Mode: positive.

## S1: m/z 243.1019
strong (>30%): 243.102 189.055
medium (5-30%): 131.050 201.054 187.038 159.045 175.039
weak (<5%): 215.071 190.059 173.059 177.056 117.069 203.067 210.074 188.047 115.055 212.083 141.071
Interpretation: Ion formula C15H15O3+; adduct and structure open. tR 5.1 min.
Peak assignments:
- m/z 115.055 C9H7+ (C6H8O3 lost)
- m/z 117.069 C9H9+ (C6H6O3 lost)
- m/z 131.050 C9H7O+ (C6H8O2 lost)
- m/z 141.071 C11H9+ (C4H6O3 lost)
- m/z 159.045 C10H7O2+ (C5H8O lost)
- m/z 173.059 C11H9O2+ (C4H6O lost)
- m/z 175.039 C10H7O3+ (C5H8 lost)
- m/z 187.038 C11H7O3+ (C4H8 lost)
- m/z 189.055 C11H9O3+ (C4H6 lost)
- m/z 201.054 C12H9O3+ (C3H6 lost)
- m/z 215.071 C13H11O3+ (C2H4 lost)
- m/z 243.102 C15H15O3+ precursor

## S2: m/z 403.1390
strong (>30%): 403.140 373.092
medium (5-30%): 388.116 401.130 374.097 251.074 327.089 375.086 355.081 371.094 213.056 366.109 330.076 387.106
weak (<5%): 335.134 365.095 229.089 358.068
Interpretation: Likely formula C21H22O8 ([M+H]+, ion C21H23O8+). tR 5.3 min.
Peak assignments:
- m/z 355.081 C19H15O7+ (C2H8O lost)
- m/z 373.092 C19H17O8+ (C2H6 lost)
- m/z 387.106 C20H19O8+ (CH4 lost)
- m/z 388.116 C20H20O8+•
- m/z 403.140 C21H23O8+ precursor
Possible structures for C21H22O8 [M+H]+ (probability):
- Hexamethylquercetagetin, COc1ccc(-c2oc3cc(OC)c(OC)c(OC)c3c(=O)c2OC)cc1OC, p=0.07
- COc1ccc(OC)c(-c2cc(=O)c3c(OC)c(OC)c(OC)c(OC)c3o2)c1, p=0.05
- Nobiletin, COc1ccc(-c2cc(=O)c3c(OC)c(OC)c(OC)c(OC)c3o2)cc1OC, p=0.04
- something else, p=0.84

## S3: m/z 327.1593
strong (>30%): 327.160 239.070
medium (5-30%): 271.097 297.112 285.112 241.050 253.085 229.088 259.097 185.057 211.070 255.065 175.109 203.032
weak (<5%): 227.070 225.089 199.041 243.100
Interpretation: Likely formula C20H22O4 ([M+H]+, ion C20H23O4+). tR 5.3 min.
Peak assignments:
- m/z 227.070 C14H11O3+ (C6H12O lost)
- m/z 239.070 C15H11O3+ (C5H12O lost)
- m/z 241.050 C14H9O4+ (C6H14 lost)
- m/z 253.085 C16H13O3+ (C4H10O lost)
- m/z 255.065 C15H11O4+ (C5H12 lost)
- m/z 259.097 C15H15O4+ (C5H8 lost)
- m/z 271.097 C16H15O4+ (C4H8 lost)
- m/z 285.112 C17H17O4+ (C3H6 lost)
- m/z 297.112 C18H17O4+ (C2H6 lost)
- m/z 327.160 C20H23O4+ precursor
Possible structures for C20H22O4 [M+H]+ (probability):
- Dentatin, C=CC(C)(C)c1c2c(c(OC)c3ccc(=O)oc13)C=CC(C)(C)O2, p=0.29
- C=CC(C)(C)c1c(OC)c2c(c3ccc(=O)oc13)OC(C)(C)C=C2, p=0.17
- something else, p=0.54

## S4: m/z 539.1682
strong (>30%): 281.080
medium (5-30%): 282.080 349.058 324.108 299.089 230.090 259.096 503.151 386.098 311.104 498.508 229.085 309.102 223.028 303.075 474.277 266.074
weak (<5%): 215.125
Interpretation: Ion formula C30H28NaO8+; adduct and structure open. tR 5.3 min.
Peak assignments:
- m/z 229.085 C14H13O3+
- m/z 259.096 C15H15O4+
- m/z 299.089 C15H16NaO5+
- m/z 311.104 C20H16NaO2+

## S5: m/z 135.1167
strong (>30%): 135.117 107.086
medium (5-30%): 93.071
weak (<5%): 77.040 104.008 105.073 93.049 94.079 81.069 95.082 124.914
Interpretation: Ion formula C10H15+; adduct and structure open. tR 5.3 min.
Peak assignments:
- m/z 107.086 C8H11+ (C2H4 lost)
- m/z 135.117 C10H15+ precursor

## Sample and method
Organism: Citrus sinensis
Mass spectrometer: maXis 4G
Preparation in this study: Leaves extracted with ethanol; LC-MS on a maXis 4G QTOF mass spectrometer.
Method: maXis 4G LC-MS
Extract: ethanol
Material: leaf
Title: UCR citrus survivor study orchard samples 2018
Tags: citrus, greening, HLB, leaf, orchard, florida
MassIVE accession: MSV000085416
